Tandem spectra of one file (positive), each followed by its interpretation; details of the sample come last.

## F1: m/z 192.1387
peaks = {58.0661: (18, "C3H8N+"), 91.0549: (14, "C7H7+"), 98.0608: (15, "C5H8NO+ (C7H10 lost)"), 105.0706: (99, "C8H9+ (C4H9NO lost)"), 119.0499: (17, "C8H7O+ (C4H11N lost)"), 122.0971: (17, "C8H12N+ (C4H6O lost)"), 133.0654: (100, "C9H9O+ (C3H9N lost)"), 133.1016: (21, "C10H13+ (C2H5NO lost)"), 161.0602: 25, 192.1387: (100, "C12H18NO+ precursor")}
Composition C12H18NO+; not identified further. (p = 0.99). Retention 15.6 min.

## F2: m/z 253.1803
peaks = {67.0551: (67, "C5H7+"), 79.0550: (79, "C6H7+"), 81.0708: (96, "C6H9+"), 85.0292: (61, "C4H5O2+"), 91.0549: (72, "C7H7+"), 93.0707: (100, "C7H9+"), 95.0863: (63, "C7H11+"), 107.0863: (65, "C8H11+"), 121.1017: (55, "C9H13+"), 235.1696: (49, "C15H23O2+ (H2O lost)")}
Formula only (level 4): ion C15H25O3+; adduct uncertain. Retention 15.6 min.

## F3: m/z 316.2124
peaks = {67.0552: (12, "C5H7+"), 72.0816: (52, "C4H10N+"), 81.0707: (13, "C6H9+"), 86.0972: (100, "C5H12N+"), 109.1019: (13, "C8H13+"), 252.1973: (12, "C15H26NO2+ (CH2O2 + H2O lost)"), 270.2077: (43, "C15H28NO3+ (CH2O2 lost)"), 284.0990: 12, 298.2033: (26, "C16H28NO4+ (H2O lost)"), 299.2023: 26}
Likely formula C16H29NO5 ([M+H]+, ion C16H30NO5+). (p = 0.96). Retention 15.6 min.

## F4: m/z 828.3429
peaks = {137.0600: (11, "C8H9O2+"), 167.0709: (100, "C9H11O3+"), 173.0603: (18, "C11H9O2+"), 181.0501: (45, "C9H9O4+"), 191.0713: (17, "C11H11O3+"), 205.0865: (9, "C12H13O3+"), 416.1497: (14, "C22H24O8+•"), 417.1557: (37, "C22H25O8+"), 565.2094: (75, "C31H33O10+"), 566.2095: (25, "C23H36NO15+")}
Composition C42H54NO16+; not identified further. (p = 0.98). Retention 15.6 min.

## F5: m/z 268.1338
peaks = {93.0706: (7, "C7H9+"), 103.0549: (17, "C8H7+"), 121.0654: (52, "C8H9O+"), 122.0687: 5, 131.0497: (100, "C9H7O+"), 132.0530: 11, 268.1341: (16, "C17H18NO2+ precursor")}
Composition C17H18NO2+; not identified further. (p = 1.00). Retention 15.6 min.

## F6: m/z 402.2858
peaks = {60.0454: (49, "C2H6NO+"), 81.0708: (21, "C6H9+"), 106.0506: (100, "C3H8NO3+"), 154.0629: (31, "C8H10O3+•"), 167.0713: (40, "C9H11O3+"), 181.0867: (44, "C10H13O3+"), 209.0814: (65, "C11H13O4+"), 210.0894: (64, "C11H14O4+•"), 366.2644: 28, 384.2771: (25, "C21H38NO5+ (H2O lost)")}
Likely formula C21H39NO6 ([M+H]+, ion C21H40NO6+). (p = 0.98). Retention 15.6 min.

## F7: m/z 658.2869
peaks = {131.0497: (27, "C9H7O+"), 137.0601: (55, "C8H9O2+"), 151.0395: (77, "C8H7O3+"), 163.0758: (19, "C10H11O2+"), 181.0502: (60, "C9H9O4+"), 191.0709: (100, "C11H11O3+"), 225.0765: (34, "C11H13O5+"), 387.1452: (53, "C21H23O7+"), 388.1493: 13, 613.2278: 13}
Likely formula C34H40O12 ([M+NH4]+, ion C34H44NO12+). Likely class: Furanoid lignans. (p = 0.98). Retention 15.6 min.

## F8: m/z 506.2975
peaks = {85.0291: (6, "C4H5O2+"), 95.0861: (12, "C7H11+"), 105.0188: (14, "C3H5O4+"), 109.1018: (6, "C8H13+"), 123.1172: (60, "C9H15+"), 135.1173: (31, "C10H15+"), 149.1331: (32, "C11H17+"), 205.1959: (100, "C15H25+"), 206.1990: 15, 249.0617: (7, "C9H13O8+")}
Likely formula C24H40O10 ([M+NH4]+, ion C24H44NO10+). (p = 0.98). Retention 15.6 min.

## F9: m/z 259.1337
peaks = {88.0766: 8, 91.0549: (10, "C7H7+"), 93.0707: (16, "C7H9+"), 103.0549: (12, "C8H7+"), 105.0707: (14, "C8H9+"), 121.0655: (100, "C8H9O+"), 151.0760: (68, "C9H11O2+"), 152.0800: 9, 165.0917: (38, "C10H13O2+ (C6H6O lost)"), 259.1334: (86, "C16H19O3+ precursor")}
Composition C16H19O3+; not identified further. Likely class: Stilbenes. (p = 1.00). Retention 15.7 min.

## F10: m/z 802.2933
peaks = {103.0550: (7, "C8H7+"), 107.0498: (16, "C7H7O+"), 131.0497: (100, "C9H7O+"), 132.0530: 9, 149.0602: (12, "C9H9O2+"), 275.0919: (5, "C15H15O5+"), 293.1030: (39, "C15H17O6+"), 294.1065: 6}
Likely formula C39H44O17 ([M+NH4]+, ion C39H48NO17+). (p = 0.97). Retention 15.7 min.

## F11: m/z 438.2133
peaks = {85.0290: (6, "C4H5O2+"), 121.0654: (33, "C8H9O+"), 151.0760: (29, "C9H11O2+"), 165.0917: (12, "C10H13O2+"), 259.1338: (100, "C16H19O3+"), 260.1373: 20}
Likely formula C22H28O8 ([M+NH4]+, ion C22H32NO8+). Likely class: Stilbenes. (p = 0.99). Retention 15.7 min.
Ranked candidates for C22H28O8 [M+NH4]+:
  COc1cc(CCc2cccc(OC3OC(CO)C(O)C(O)C3O)c2)cc(OC)c1 (in silico): 6%
  COc1ccc(CCc2cccc(OC3OC(CO)C(O)C(O)C3O)c2)cc1OC: 6%
  none of these: 88%

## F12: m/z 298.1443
peaks = {105.0705: (39, "C8H9+"), 117.0341: (10, "C8H5O+"), 145.0289: (55, "C9H5O2+"), 146.0321: 6, 149.0603: (5, "C9H9O2+"), 177.0552: (100, "C10H9O3+"), 178.0587: 15, 298.1447: (65, "C18H20NO3+ precursor")}
Composition C18H20NO3+; not identified further. Likely class: Cinnamic acids and derivatives. (p = 1.00). Retention 15.7 min.

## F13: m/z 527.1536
peaks = {141.0163: (1, "C4H6NaO4+"), 265.0847: (2, "C15H14NaO3+"), 285.0589: (15, "C10H14NaO8+"), 286.0629: 2, 427.1407: (1, "C23H23O8+"), 527.1542: (100, "C25H28NaO11+ precursor")}
Likely formula C25H28O11 ([M+Na]+, ion C25H28NaO11+). Likely class: Stilbenes. (p = 0.99). Retention 15.7 min.

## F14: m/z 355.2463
peaks = {73.0293: (11, "C3H5O2+"), 81.0705: (3, "C6H9+"), 89.0605: 4, 95.0864: (2, "C7H11+"), 106.0506: 2, 137.0603: (2, "C8H9O2+"), 283.1750: 4, 311.1721: 3, 338.2336: 3, 355.2466: (100, "C18H36NaO5+ precursor")}
Likely formula C18H36O5 ([M+Na]+, ion C18H36NaO5+). Likely class: Fatty Acyls. Another ion of the same compound would help confirm this. (p = 0.91). Retention 15.7 min.

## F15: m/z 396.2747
peaks = {67.0549: (18, "C5H7+"), 74.0609: (81, "C3H8NO+"), 81.0708: (22, "C6H9+"), 93.0708: (22, "C7H9+"), 95.0861: (15, "C7H11+"), 102.0557: (54, "C4H8NO2+"), 120.0662: (100, "C4H10NO3+"), 378.2673: 48, 379.2674: 17, 396.2776: (82, "C22H38NO5+ precursor")}
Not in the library, but it fragments like FA 18:3 amide of threonine offset by +15.9949 = +O. Likely C22H37NO5, observed as [M+H]+. The link is tentative. Retention 15.8 min.

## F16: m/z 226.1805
peaks = {69.0707: (20, "C5H9+"), 81.0706: (34, "C6H9+"), 83.0863: (36, "C6H11+"), 95.0863: (27, "C7H11+"), 97.1019: (26, "C7H13+"), 107.0862: (19, "C8H11+"), 121.1018: (20, "C9H13+"), 163.1486: (27, "C12H19+ (CH5NO2 lost)"), 180.1753: (52, "C12H22N+ (CH2O2 lost)"), 226.1808: (100, "C13H24NO2+ precursor")}
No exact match. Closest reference: FA 13:1;O2 ([M+H-H2O]+ 227.1642), shifted by -0.9840 (+HN -O). That gives C13H24NO2+. Likely change: O replaced by NH (such as acid to amide). The scaffold is a hypothesis. Retention 15.8 min.

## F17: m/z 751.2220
peaks = {91.0546: (16, "C7H7+"), 137.0602: (72, "C8H9O2+"), 138.0633: 3, 247.0596: (15, "C11H12NaO5+"), 391.1003: 49, 392.1054: 9, 719.3135: 3, 751.2219: (100, "C36H40NaO16+ precursor")}
Likely formula C36H40O16 ([M+Na]+, ion C36H40NaO16+). (p = 0.98). Retention 15.8 min.

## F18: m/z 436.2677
peaks = {107.0498: (2, "C7H7O+"), 107.0860: (3, "C8H11+"), 142.0486: (3, "C4H9NNaO3+"), 149.0242: (13, "C8H5O3+"), 167.0351: (3, "C8H7O4+"), 245.1398: (2, "C12H21O5+"), 343.1197: 3, 353.2346: (3, "C20H33O5+ (C2H6NNaO lost)"), 418.2575: (10, "C22H37NNaO5+ (H2O lost)"), 436.2703: (100, "C22H39NNaO6+ precursor")}
Likely formula C22H39NO6 ([M+Na]+, ion C22H39NNaO6+). (p = 0.95). Retention 15.8 min.

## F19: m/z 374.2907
peaks = {67.0550: (10, "C5H7+"), 69.0706: (13, "C5H9+"), 81.0707: (21, "C6H9+"), 125.0965: (12, "C8H13O+"), 275.2013: (64, "C18H27O2+ (C2H13NO3 lost)"), 293.2123: (100, "C18H29O3+ (C2H11NO2 lost)"), 294.2155: 21, 311.2228: (86, "C18H31O4+ (C2H9NO lost)"), 312.2261: 35, 374.2916: (72, "C20H40NO5+ precursor")}
Composition C20H40NO5+; not identified further. (p = 0.94). Retention 15.8 min.

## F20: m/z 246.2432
peaks = {57.0708: (3, "C4H9+"), 70.0660: 8, 71.0864: (1, "C5H11+"), 85.1018: (1, "C6H13+"), 88.0764: 14, 102.0920: 4, 106.0869: 9, 228.2328: (6, "C14H30NO+ (H2O lost)"), 229.2363: 1, 246.2435: (100, "C14H32NO2+ precursor")}
Composition C14H32NO2+; not identified further. (p = 1.00). Retention 15.8 min.

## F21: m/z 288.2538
peaks = {57.0708: (11, "C4H9+"), 67.0551: (9, "C5H7+"), 71.0500: (26, "C4H7O+"), 71.0864: (14, "C5H11+"), 81.0707: (15, "C6H9+"), 95.0863: (17, "C7H11+"), 109.1018: (11, "C8H13+"), 183.1750: (100, "C12H23O+"), 184.1783: 16, 288.2542: (81, "C16H34NO3+ precursor")}
Composition C16H34NO3+; not identified further. (p = 1.00). Retention 15.8 min.

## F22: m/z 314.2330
peaks = {60.0454: (33, "C2H6NO+"), 69.0709: (21, "C5H9+"), 74.0609: (34, "C3H8NO+"), 81.0707: (23, "C6H9+"), 95.0863: (28, "C7H11+"), 102.0555: (31, "C4H8NO2+"), 106.0505: (100, "C3H8NO3+"), 120.0661: (60, "C4H10NO3+"), 177.0554: 22, 314.2347: (43, "C17H32NO4+ precursor")}
Composition C17H32NO4+; not identified further. (p = 1.00). Retention 15.8 min.

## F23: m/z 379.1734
peaks = {81.0705: (11, "C6H9+"), 90.0557: 28, 93.0706: (25, "C7H9+"), 106.0504: 14, 109.0654: (37, "C7H9O+"), 245.0638: (56, "C8H14NaO7+"), 291.1964: 13, 361.2361: 15, 362.2324: 29, 379.1743: (100, "C18H28NaO7+ precursor")}
Likely formula C18H28O7 ([M+Na]+, ion C18H28NaO7+). (p = 0.94). Retention 15.8 min.

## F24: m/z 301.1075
peaks = {181.0654: (16, "C13H9O+"), 213.0916: (20, "C14H13O2+ (C3H4O3 lost)"), 227.0706: (16, "C14H11O3+ (C3H6O2 lost)"), 241.0866: (65, "C15H13O3+ (C2H4O2 lost)"), 242.0921: 19, 255.0658: (98, "C15H11O4+ (C2H6O lost)"), 269.0815: (35, "C16H13O4+ (CH4O lost)"), 286.0845: (17, "C16H14O5+•"), 287.0918: 35, 301.1080: (100, "C17H17O5+ precursor")}
Composition C17H17O5+; not identified further. (p = 1.00). Retention 15.8 min.

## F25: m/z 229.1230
peaks = {88.0765: 5, 91.0550: (6, "C7H7+"), 98.0607: 5, 105.0705: (100, "C8H9+"), 106.0739: 11, 137.0603: (8, "C8H9O2+ (C7H8 lost)"), 151.0759: (36, "C9H11O2+ (C6H6 lost)"), 152.0795: 4, 229.1225: (32, "C15H17O2+ precursor")}
Composition C15H17O2+; not identified further. Likely class: Stilbenes. (p = 0.99). Retention 15.9 min.

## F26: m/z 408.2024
peaks = {105.0705: (58, "C8H9+"), 106.0738: 6, 137.0599: (7, "C8H9O2+"), 151.0759: (31, "C9H11O2+"), 166.0868: (68, "C9H12NO2+"), 167.0897: 6, 229.1230: (100, "C15H17O2+"), 230.1257: 16}
Composition C21H30NO7+; not identified further. Likely class: Stilbenes. (p = 0.99). Retention 15.9 min.

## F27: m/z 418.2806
peaks = {60.0453: (43, "C2H6NO+"), 81.0707: (8, "C6H9+"), 88.0401: (15, "C3H6NO2+"), 95.0862: (9, "C7H11+"), 106.0505: (100, "C3H8NO3+"), 277.2170: (12, "C18H29O2+"), 364.2498: (8, "C21H34NO4+ (3 H2O lost)"), 382.2599: (33, "C21H36NO5+ (2 H2O lost)"), 383.2630: 9, 400.2707: (11, "C21H38NO6+ (H2O lost)")}
Likely formula C21H39NO7 ([M+H]+, ion C21H40NO7+). (p = 0.98). Retention 15.9 min.

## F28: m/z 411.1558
peaks = {91.0551: (26, "C7H7+"), 117.0706: (33, "C9H9+"), 130.0658: (100, "C9H8N+"), 132.0814: (31, "C9H10N+"), 159.0922: (93, "C10H11N2+"), 171.0448: (25, "C11H7O2+"), 188.0716: (37, "C11H10NO2+"), 365.1507: (62, "C21H21N2O4+ (CH2O2 lost)"), 366.1551: 22, 393.1487: 19}
Composition C22H23N2O6+; not identified further. Likely class: Carboxylic acids and derivatives. (p = 0.97). Retention 15.9 min.

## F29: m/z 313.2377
peaks = {67.0551: (30, "C5H7+"), 69.0707: (30, "C5H9+"), 81.0707: (39, "C6H9+"), 93.0706: (50, "C7H9+"), 95.0863: (75, "C7H11+"), 121.1018: (43, "C9H13+"), 277.2171: (100, "C18H29O2+ (2 H2O lost)"), 278.2206: 30, 295.2277: (81, "C18H31O3+ (H2O lost)"), 313.2384: (35, "C18H33O4+ precursor")}
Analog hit: FA 18:2;O3 | [M+H-H2O]+ | delta +2.0157 | +H2. Ion formula C18H33O4+. The formula is firmer than the structure. Retention 16.0 min.

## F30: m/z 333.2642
peaks = {67.0551: (51, "C5H7+"), 69.0707: (23, "C5H9+"), 81.0707: (66, "C6H9+"), 93.0706: (25, "C7H9+"), 95.0863: (69, "C7H11+"), 109.1019: (39, "C8H13+"), 121.1017: (23, "C9H13+"), 279.2326: (100, "C18H31O2+ (3 H2O lost)"), 280.2352: 24, 297.2433: (42, "C18H33O3+ (2 H2O lost)")}
Likely formula C18H36O5 ([M+H]+, ion C18H37O5+). Likely class: Fatty Acyls. (p = 0.97). Retention 16.0 min.
Ranked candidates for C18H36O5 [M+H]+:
  CCCCCC(O)C(O)CC(O)CCCCCCCCC(=O)O (in silico): 5%
  9,10,13-trihydroxystearic acid, CCCCCC(O)CCC(O)C(O)CCCCCCCC(=O)O: 4%
  9,12,13-trihydroxyoctadecanoic acid, CCCCCC(O)C(O)CCC(O)CCCCCCCC(=O)O (in silico): 3%
  none of these: 88%

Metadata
Sample origin: Cyrtopodium glutiniferum
Instrument: Q Exactive Plus
Preparation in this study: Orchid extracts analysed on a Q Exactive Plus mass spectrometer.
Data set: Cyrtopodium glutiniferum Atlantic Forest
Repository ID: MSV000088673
